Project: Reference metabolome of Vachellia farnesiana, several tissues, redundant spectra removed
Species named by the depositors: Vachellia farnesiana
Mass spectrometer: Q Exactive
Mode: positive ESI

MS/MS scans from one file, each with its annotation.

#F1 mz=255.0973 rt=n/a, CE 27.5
123.0554:100[C6H7N2O+] 106.0291:7[C6H4NO+] 57.0343:4[C3H5O+] 124.0395:3 80.0502:3[C5H6N+] 133.0496:3 85.0288:2[C4H5O2+] 69.0342:2[C4H5O+] 55.0186:2[C3H3O+] 73.0292:2[C3H5O2+]
[M]+ of Nicotinamide riboside (C11H15N2O5); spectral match. NC(=O)c1ccc[n+](C2OC(CO)C(O)C2O)c1

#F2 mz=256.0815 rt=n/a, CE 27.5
124.0394:100[C6H6NO2+] 155.0814:17 135.0502:17 117.0399:13 119.0191:12 184.0454:12 145.0345:10 100.0247:8 163.0449:8 161.0297:8 114.0553:7[C5H8NO2+] 158.0662:7 168.0506:7[C4H10NO6+ (C7H4 lost)] 137.0294:6 189.0243:6 57.0343:6[C3H5O+] 118.0350:6 140.0555:6[C3H10NO5+]
Ion C11H14NO6+, likely [M+H]+ of C11H13NO6; structure open. (p = 0.91).
Chance of each structure for C11H13NO6 [M+H]+: 33% ribosylnicotinic acid, O=C([O-])c1ccc[n+](C2OC(CO)C(O)C2O)c1; 6% O=C([O-])c1ccc[n+](C2OCC(O)C(O)C2O)c1; 4% O=Cc1ccc(=O)n(C2OC(CO)C(O)C2O)c1; 57% other

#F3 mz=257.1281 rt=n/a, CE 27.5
257.1282:100[C15H17N2O2+ (precursor)] 229.1333:55[C14H17N2O+ (CO lost)] 229.0984:18 201.1387:15[C13H17N2+ (C2O2 lost)] 212.1070:12[C14H14NO+ (CH3NO lost)] 228.0891:11[C13H12N2O2+•] 186.1148:11[C12H14N2+•] 242.1051:9[C14H14N2O2+•] 200.0938:8[C12H12N2O+•] 241.0971:8[C14H13N2O2+ (CH4 lost)] 145.1009:7[C11H13+] 197.0834:7[C13H11NO+•] 184.1122:7[C13H14N+ (C2H3NO2 lost)] 92.0499:7[C6H6N+] 227.0813:7[C13H11N2O2+ (C2H6 lost)] 67.0549:6[C5H7+] 213.0661:6[C12H9N2O2+ (C3H8 lost)] 213.1012:6
Ion formula C15H17N2O2+; adduct and structure open. (p = 1.00)

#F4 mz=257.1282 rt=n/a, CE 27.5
257.1284:100[C15H17N2O2+ (precursor)] 229.1332:56[C14H17N2O+ (CO lost)] 242.1048:42[C14H14N2O2+•] 228.0884:27 229.0979:25[C13H13N2O2+ (C2H4 lost)] 241.0971:22[C14H13N2O2+ (CH4 lost)] 200.0940:18[C12H12N2O+•] 212.1071:16[C14H14NO+ (CH3NO lost)] 201.1387:16[C13H17N2+ (C2O2 lost)] 186.1149:13[C12H14N2+•] 213.1014:12 227.0809:12[C13H11N2O2+ (C2H6 lost)] 213.0663:11[C12H9N2O2+ (C3H8 lost)] 134.9966:11 214.1080:10 184.1122:10[C13H14N+ (C2H3NO2 lost)] 116.9862:9 197.0831:9[C13H11NO+•]
Ion formula C15H17N2O2+; adduct and structure open. (p = 1.00)

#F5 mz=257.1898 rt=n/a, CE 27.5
121.1013:100[C9H13+] 257.1898:94[C18H25O+ (precursor)] 199.1481:35[C15H19+ (C3H6O lost)] 105.0703:33[C8H9+] 145.1012:25[C11H13+] 119.0857:22[C9H11+] 143.0856:20[C11H11+] 157.1013:20[C12H13+] 135.0805:19[C9H11O+] 93.0704:18[C7H9+] 131.0856:18[C10H11+] 173.1324:18[C13H17+ (C5H8O lost)] 239.1794:16[C18H23+ (H2O lost)] 107.0859:15[C8H11+] 159.1169:14[C12H15+ (C6H10O lost)] 169.1013:12[C13H13+ (C5H12O lost)] 171.1166:12[C13H15+ (C5H10O lost)] 91.0548:12[C7H7+]
Ion formula C18H25O+; adduct and structure open. (p = 1.00)

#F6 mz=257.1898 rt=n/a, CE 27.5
257.1899:100[C18H25O+ (precursor)] 121.1013:72[C9H13+] 199.1480:36[C15H19+ (C3H6O lost)] 119.0858:23[C9H11+] 173.1327:22[C13H17+ (C5H8O lost)] 157.1011:21[C12H13+] 105.0702:21[C8H9+] 143.0854:18[C11H11+] 159.1169:18[C12H15+ (C6H10O lost)] 145.1010:16[C11H13+] 107.0859:16[C8H11+] 135.0803:15[C9H11O+] 93.0703:14[C7H9+] 239.1798:14[C18H23+ (H2O lost)] 131.0855:13[C10H11+] 171.1166:12[C13H15+ (C5H10O lost)] 213.1632:11[C16H21+ (C2H4O lost)] 133.1012:10[C10H13+]
Ion formula C18H25O+; adduct and structure open. Class: Prenol lipids. (p = 1.00)

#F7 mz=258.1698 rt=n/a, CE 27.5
58.0660:100[C3H8N+] 258.1699:63[C13H24NO4+ (precursor)] 123.1170:22[C9H15+] 81.0705:19[C6H9+] 84.0814:12[C5H10N+] 234.9898:11 70.0659:9[C4H8N+] 72.0814:8[C4H10N+] 86.0971:7[C5H12N+] 158.9740:5 132.9577:4 129.1020:3 140.1432:3 79.0549:3 72.9376:3 95.0861:3 67.0549:3 84.0449:3
Ion C13H24NO4+, likely [M+H]+ of C13H23NO4; structure open. (p = 0.95).
Chance of each structure for C13H23NO4 [M+H]+: 49% 4-oxo-4-(2,2,6,6-tetramethylpiperidin-4-yl)oxybutanoic acid, CC1(C)CC(OC(=O)CCC(=O)O)CC(C)(C)N1; 4% 4-oxo-4-(1,5,6,6-tetramethylpiperidin-2-yl)oxybutanoic acid, CC1CCC(OC(=O)CCC(=O)O)N(C)C1(C)C; 4% COC(=O)CC(=O)OC1CC(C)(C)NC(C)(C)C1; 4% 4-oxo-4-(2,2,3,3-tetramethylpiperidin-1-yl)oxybutanoic acid, CC1(C)CCCN(OC(=O)CCC(=O)O)C1(C)C; 39% other

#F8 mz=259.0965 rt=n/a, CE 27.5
97.0652:100[C6H9O+] 173.0233:45 215.0701:45[C13H11O3+ (C2H4O lost)] 163.0390:39[C9H7O3+ (C6H8O lost)] 259.0963:18[C15H15O4+ (precursor)] 161.0234:16[C9H5O3+ (C6H10O lost)] 69.0706:15[C5H9+] 79.0549:14[C6H7+] 135.0441:10[C8H7O2+] 145.0284:7[C9H5O2+] 89.0391:6[C7H5+] 117.0338:6[C8H5O+] 55.0187:6[C3H3O+] 159.0441:5[C10H7O2+] 133.0283:5[C8H5O2+] 67.0550:4[C5H7+] 95.0496:3 185.0599:2
Ion formula C15H15O4+; adduct and structure open. (p = 0.99)

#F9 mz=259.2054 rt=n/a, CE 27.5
259.2054:100[C18H27O+ (precursor)] 175.1481:94[C13H19+ (C5H8O lost)] 119.0857:51[C9H11+] 69.0706:36[C5H9+] 145.1011:33[C11H13+] 161.1324:33[C12H17+ (C6H10O lost)] 133.1012:32[C10H13+] 159.1168:32[C12H15+] 201.1638:27[C15H21+ (C3H6O lost)] 71.0499:25[C4H7O+] 85.0654:24[C5H9O+] 123.1170:22[C9H15+] 105.0703:21[C8H9+] 95.0860:19[C7H11+] 107.0859:18[C8H11+] 171.1172:17[C13H15+ (C5H12O lost)] 147.1166:17[C11H15+] 241.1946:16[C18H25+ (H2O lost)]
Ion formula C18H27O+; adduct and structure open. (p = 1.00)

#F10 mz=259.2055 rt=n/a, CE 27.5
259.2055:100[C18H27O+ (precursor)] 105.0702:80[C8H9+] 159.1168:50[C12H15+] 119.0857:49[C9H11+] 91.0547:45[C7H7+] 117.0701:45[C9H9+] 131.0856:42[C10H11+] 133.1012:39[C10H13+] 173.1325:35[C13H17+ (C5H10O lost)] 145.1011:34[C11H13+] 241.1952:30[C18H25+ (H2O lost)] 147.1168:28[C11H15+] 143.0854:24[C11H11+] 79.0549:24[C6H7+] 161.1323:24[C12H17+ (C6H10O lost)] 171.1170:23[C13H15+ (C5H12O lost)] 67.0550:20[C5H7+] 81.0705:20[C6H9+]
Ion formula C18H27O+; adduct and structure open. Class: Fatty Acyls. (p = 1.00)

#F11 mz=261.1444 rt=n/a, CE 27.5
86.0970:100[C5H12N+] 148.0604:21[C5H10NO4+] 84.0814:16[C5H10N+] 84.0450:15[C4H6NO+] 102.0553:10[C4H8NO2+] 261.1454:8[C11H21N2O5+ (precursor)] 85.0847:7 130.0499:6[C5H8NO3+] 56.9655:6 70.0659:5[C4H8N+] 72.0816:5[C4H10N+] 219.0171:5 56.0504:4 129.1020:3[C6H13N2O+] 130.0862:3[C6H12NO2+] 191.0229:3 98.9759:3 110.0715:3
C11H20N2O5, [M+H]+: Leu-Glu or an isomer (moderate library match). CC(C)CC(N)C(=O)NC(CCC(=O)O)C(=O)O

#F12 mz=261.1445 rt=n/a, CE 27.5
86.0970:100[C5H12N+] 84.0450:38[C4H6NO+] 132.1019:29[C6H14NO2+] 130.0500:7[C5H8NO3+] 84.0814:7 148.0604:7 198.1128:7[C10H16NO3+ (CH5NO2 lost)] 244.1179:6[C11H18NO5+ (NH3 lost)] 261.1475:6[C11H21N2O5+ (precursor)] 102.0553:4[C4H8NO2+] 70.0658:4 56.0503:3[C3H6N+] 142.0498:3[C6H8NO3+] 120.0808:3 72.0815:3 86.0605:2[C4H8NO+] 85.0291:2
Neutral formula C11H20N2O5 ([M+H]+); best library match gamma-Glutamylleucine, SMILES CC(C)CC(N=C(O)CCC(N)C(=O)O)C(=O)O. Isomers are not excluded.

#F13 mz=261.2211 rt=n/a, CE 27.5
261.2212:100[C18H29O+ (precursor)] 93.0704:91[C7H9+] 79.0548:74[C6H7+] 81.0705:62[C6H9+] 107.0858:54[C8H11+] 67.0550:51[C5H7+] 121.1013:49[C9H13+] 95.0860:44[C7H11+] 135.1168:40[C10H15+] 91.0547:38[C7H7+] 243.2106:34[C18H27+ (H2O lost)] 149.1324:25[C11H17+] 105.0702:24[C8H9+] 163.1480:21[C12H19+ (C6H10O lost)] 131.0855:21[C10H11+] 145.1011:19[C11H13+] 119.0856:18[C9H11+] 109.1015:18[C8H13+]
Ion formula C18H29O+; adduct and structure open. (p = 1.00)

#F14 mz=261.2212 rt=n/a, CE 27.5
261.2212:100[C18H29O+ (precursor)] 93.0704:84[C7H9+] 79.0549:65[C6H7+] 81.0705:54[C6H9+] 107.0859:52[C8H11+] 67.0550:50[C5H7+] 121.1014:44[C9H13+] 95.0860:44[C7H11+] 135.1168:38[C10H15+] 243.2107:35[C18H27+ (H2O lost)] 149.1325:30[C11H17+] 91.0547:30[C7H7+] 105.0702:21[C8H9+] 163.1480:21[C12H19+ (C6H10O lost)] 119.0857:19[C9H11+] 145.1012:18[C11H13+] 131.0856:17[C10H11+] 55.0551:16[C4H7+]
Ion formula C18H29O+; adduct and structure open. (p = 1.00)

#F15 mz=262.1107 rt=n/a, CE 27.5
116.0166:100[C4H6NOS+] 162.0219:80[C5H8NO3S+] 55.0550:62[C4H7+] 58.9958:45[C2H3S+] 144.0113:43[C5H6NO2S+] 83.0861:34[C6H11+] 86.9905:29[C3H3OS+] 88.0221:10[C3H6NS+] 76.0400:7[C2H6NO2+] 73.0113:4[C3H5S+]
Ion formula C11H20NO4S+; adduct and structure open. (p = 0.96)

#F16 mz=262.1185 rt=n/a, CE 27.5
157.0761:100[C10H9N2+] 203.0815:97[C11H11N2O2+ (C2H5NO lost)] 130.0652:65[C9H8N+] 262.1184:44[C13H16N3O3+ (precursor)] 185.0710:37[C11H9N2O+ (C2H7NO2 lost)] 245.0924:36[C13H13N2O3+ (NH3 lost)] 227.0813:34[C13H11N2O2+ (H2O + NH3 lost)] 216.1132:31[C12H14N3O+ (CH2O2 lost)] 171.0915:20[C11H11N2+ (C2H5NO3 lost)] 199.0871:19[C12H11N2O+ (CH5NO2 lost)] 146.0603:16[C9H8NO+] 173.0709:16[C10H9N2O+ (C3H7NO2 lost)] 144.0811:15[C10H10N+] 198.1018:14[C12H12N3+ (CH2O2 + H2O lost)] 156.0810:12[C11H10N+] 158.0837:12[C10H10N2+•] 158.0603:11[C10H8NO+] 154.0646:11[C11H8N+]
Ion C13H16N3O3+, likely [M+H]+ of C13H15N3O3; structure open. (p = 0.97)

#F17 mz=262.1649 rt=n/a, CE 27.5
85.0290:100[C4H5O2+] 262.1649:38[C12H24NO5+ (precursor)] 145.0494:12[C6H9O4+] 70.0659:10[C4H8N+] 59.0500:10[C3H7O+] 60.0816:7[C3H10N+] 162.0410:6 84.0813:5[C5H10N+] 144.1019:3 120.0810:2 56.9655:2 60.0452:2 102.0555:2 161.0301:2
Lipid: CAR 5:0;O (C12H23NO5, [M+H]+).

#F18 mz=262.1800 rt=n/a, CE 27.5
262.1799:100[C16H24NO2+ (precursor)] 176.1433:79[C12H18N+ (C4H6O2 lost)] 87.0446:33[C4H7O2+] 118.0653:13[C8H8N+] 132.1019:5[C6H14NO2+] 146.0961:4[C10H12N+] 88.0762:4[C4H10NO+] 150.1123:4 70.0658:4[C4H8N+] 132.0807:4[C9H10N+] 133.0887:2
Ion formula C16H24NO2+; adduct and structure open. (p = 0.99)

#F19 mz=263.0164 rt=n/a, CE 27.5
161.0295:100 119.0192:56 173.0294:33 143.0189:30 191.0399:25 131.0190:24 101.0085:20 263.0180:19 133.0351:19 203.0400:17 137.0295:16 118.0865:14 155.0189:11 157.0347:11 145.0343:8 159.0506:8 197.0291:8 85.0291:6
Not annotated.

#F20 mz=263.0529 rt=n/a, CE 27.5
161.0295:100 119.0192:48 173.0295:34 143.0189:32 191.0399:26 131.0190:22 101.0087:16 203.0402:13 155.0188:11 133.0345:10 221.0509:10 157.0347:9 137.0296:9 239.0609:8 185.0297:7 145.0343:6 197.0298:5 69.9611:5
Unknown.

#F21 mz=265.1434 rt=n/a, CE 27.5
119.0858:100[C9H11+] 135.0805:79[C9H11O+] 175.0754:78[C11H11O2+ (C4H10O2 lost)] 105.0702:68[C8H9+] 265.1430:61[C15H21O4+ (precursor)] 95.0496:52[C6H7O+] 91.0547:52[C7H7+] 121.0649:52[C8H9O+] 159.0804:50[C11H11O+] 131.0856:48[C10H11+] 147.0803:48[C10H11O+] 187.1119:47[C13H15O+ (C2H6O3 lost)] 203.1067:47[C13H15O2+ (C2H6O2 lost)] 247.1323:46[C15H19O3+ (H2O lost)] 161.0963:44[C11H13O+] 93.0703:42[C7H9+] 159.1166:40[C12H15+] 69.0343:39[C4H5O+]
Ion formula C15H21O4+; adduct and structure open. (p = 1.00)

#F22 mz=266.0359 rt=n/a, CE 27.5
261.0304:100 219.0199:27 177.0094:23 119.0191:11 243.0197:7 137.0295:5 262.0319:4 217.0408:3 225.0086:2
Unknown.

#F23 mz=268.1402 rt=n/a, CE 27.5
152.0566:100[C5H6N5O+] 124.0394:17[C6H6NO2+] 268.1400:16[C11H18N5O3+ (precursor)] 153.0406:12[C5H5N4O2+] 136.0618:6[C5H6N5+] 110.0350:3 81.0704:3 106.0290:3 128.0454:3 135.0300:2 250.1290:2
Ion C11H18N5O3+, likely [M+H]+ of C11H17N5O3; structure open. Class: Imidazopyrimidines. (p = 0.98)

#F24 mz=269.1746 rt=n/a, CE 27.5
81.0705:100[C6H9+] 67.0550:83[C5H7+] 93.0703:75[C7H9+] 79.0549:50[C6H7+] 269.1743:47[C15H25O4+ (precursor)] 149.1324:42[C11H17+] 107.0859:34[C8H11+] 57.0343:33[C3H5O+] 91.0547:31[C7H7+] 95.0860:29[C7H11+] 69.0706:28[C5H9+] 55.0551:24[C4H7+] 159.1168:22[C12H15+] 83.0861:22[C6H11+] 133.1012:18[C10H13+] 121.1013:18[C9H13+] 97.0651:16[C6H9O+] 131.0857:15[C10H11+]
Ion formula C15H25O4+; adduct and structure open. (p = 1.00)

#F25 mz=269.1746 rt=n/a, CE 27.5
81.0705:100[C6H9+] 67.0550:88[C5H7+] 93.0704:79[C7H9+] 79.0549:49[C6H7+] 149.1325:44[C11H17+] 107.0859:40[C8H11+] 269.1740:36[C15H25O4+ (precursor)] 57.0343:35[C3H5O+] 69.0707:31[C5H9+] 95.0859:29[C7H11+] 91.0547:24[C7H7+] 121.1012:23[C9H13+] 83.0861:23[C6H11+] 55.0550:22[C4H7+] 159.1167:22[C12H15+] 97.0654:16[C6H9O+] 133.1013:15[C10H13+] 195.1372:13[C12H19O2+ (C3H6O2 lost)]
Ion formula C15H25O4+; adduct and structure open. (p = 1.00)

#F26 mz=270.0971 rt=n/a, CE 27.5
138.0549:100[C7H8NO2+] 110.0716:26 224.1395:15 70.0659:15[C4H8N+] 95.0608:6 111.0751:5 179.1178:5 84.0814:5[C5H10N+] 83.0610:4 56.9656:3 85.0290:3 127.0868:3 57.0343:3 206.1293:3 156.0771:3 136.0757:3 69.0706:2 73.0291:2
Ion formula C12H16NO6+; adduct and structure open. (p = 0.93)

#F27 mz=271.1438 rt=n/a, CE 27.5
271.1440:100[C16H19N2O2+ (precursor)] 226.1225:75[C15H16NO+ (CH3NO lost)] 243.1492:44[C15H19N2O+ (CO lost)] 228.1254:40[C14H16N2O+•] 211.0990:32[C14H13NO+•] 227.1178:28[C14H15N2O+ (C2H4O lost)] 213.1022:24[C13H13N2O+ (C3H6O lost)] 197.0835:19[C13H11NO+•] 108.0811:14[C7H10N+] 199.0865:13[C12H11N2O+ (C4H8O lost)] 196.0754:12[C13H10NO+ (C3H9NO lost)] 256.1211:11[C15H16N2O2+•] 198.1277:11[C14H16N+ (C2H3NO2 lost)] 253.1333:10[C16H17N2O+ (H2O lost)] 183.1039:9[C13H13N+•] 67.0551:8[C5H7+] 81.0705:8[C6H9+] 214.1097:8[C13H14N2O+•]
Ion C16H19N2O2+, likely [M+H]+ of C16H18N2O2; structure open. (p = 0.85)

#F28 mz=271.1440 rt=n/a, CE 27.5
271.1439:100[C16H19N2O2+ (precursor)] 226.1225:43[C15H16NO+ (CH3NO lost)] 228.1254:33[C14H16N2O+•] 256.1204:30[C15H16N2O2+•] 243.1492:27[C15H19N2O+ (CO lost)] 255.1124:27[C15H15N2O2+ (CH4 lost)] 227.1177:26[C14H15N2O+ (C2H4O lost)] 211.0992:21[C14H13NO+•] 213.1018:18[C13H13N2O+ (C3H6O lost)] 108.0810:12[C7H10N+] 197.0833:10[C13H11NO+•] 183.1042:10[C13H13N+•] 199.0865:10[C12H11N2O+ (C4H8O lost)] 198.1277:9[C14H16N+ (C2H3NO2 lost)] 196.0757:7[C13H10NO+ (C3H9NO lost)] 214.1093:6 168.0809:6[C12H10N+] 253.1335:6[C16H17N2O+ (H2O lost)]
Ion C16H19N2O2+, likely [M+H]+ of C16H18N2O2; structure open. (p = 0.89)

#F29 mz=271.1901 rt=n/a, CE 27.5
95.0860:100[C7H11+] 81.0705:91[C6H9+] 271.1903:69[C15H27O4+ (precursor)] 67.0550:54[C5H7+] 161.1324:51[C12H17+] 57.0343:31[C3H5O+] 69.0706:31[C5H9+] 55.0551:30[C4H7+] 119.0857:30[C9H11+] 105.0702:28[C8H9+] 79.0548:28[C6H7+] 133.1011:27[C10H13+] 91.0547:27[C7H7+] 71.0499:26[C4H7O+] 93.0704:26[C7H9+] 179.1430:25[C12H19O+ (C3H8O3 lost)] 109.1015:25[C8H13+] 97.0652:24[C6H9O+]
Ion formula C15H27O4+; adduct and structure open. (p = 1.00)
